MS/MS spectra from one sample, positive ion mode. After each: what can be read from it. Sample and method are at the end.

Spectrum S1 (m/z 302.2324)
strong (>30%): 243.1585 [C13H23O4+]
medium (5-30%): 70.9212 91.8917 91.8979 91.9471 91.9972 [CH2NO4+] 123.1159 [C9H15+] 143.0399 191.7788 262.8055
ID: The ion is C16H32NO4+. Confidence 0.97. Observed at 7.7 min.

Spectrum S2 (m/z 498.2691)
strong (>30%): 287.2000 [C19H27O2+] 463.2312 [C25H35O8+]
medium (5-30%): 305.2104 [C19H29O3+]
weak (<5%): 269.1895 467.1775 481.2414
ID: Ion C25H40NO9+, likely [M+NH4]+ of C25H36O9; structure open. Class: Steroids and steroid derivatives. Confidence 0.98. Observed at 7.7 min.
Chance of each structure for C25H36O9 [M+NH4]+: 11-Oxo-androsterone glucuronide, CC12CC(=O)C3C(CCC4CC(OC5OC(C(=O)O)C(O)C(O)C5O)CCC43C)C1CCC2=O (0.31) | something else (0.69)

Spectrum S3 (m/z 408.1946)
strong (>30%): 156.0109 [C6H6NO2S+] 241.0999 391.1678 [C20H27N2O4S+]
medium (5-30%): 218.1532 [C14H20NO+] 233.1645 [C14H21N2O+] 234.1482 [C14H20NO2+] 373.1551 390.1820
weak (<5%): 143.0315 317.0934
ID: Ion C20H30N3O4S+, likely [M+H]+ of C20H29N3O4S; structure open. Class: Benzene and substituted derivatives. Confidence 0.92. Observed at 8.3 min.

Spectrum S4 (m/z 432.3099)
strong (>30%): 414.2990 [C26H40NO3+]
medium (5-30%): 143.0407 191.7777 262.7967 307.6955 316.6587 320.9154 343.2469 348.9361
weak (<5%): 210.9507
ID: The ion is C26H42NO4+. Confidence 0.95. Observed at 8.8 min.

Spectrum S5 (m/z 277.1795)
strong (>30%): 235.1687 [C15H23O2+]
medium (5-30%): 68.9485 68.9601 68.9635 68.9698 68.9863 68.9900 68.9972 [C3HO2+] 69.0001 91.8598
ID: The ion is C17H25O3+. Confidence 0.94. Observed at 9.6 min.

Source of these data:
Source: Homo sapiens
Mass spectrometer: LTQ Orbitrap
Run details: material: urine; method: positive ionization, DDA, LTQ Orbitrap; treatment: blueberry (Vaccinium corymbosum) supplement; time: 240 min
Study: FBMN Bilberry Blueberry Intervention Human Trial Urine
Keywords: Metabolomics, Clinical trial, Human Urine, High Resolution LC-MS
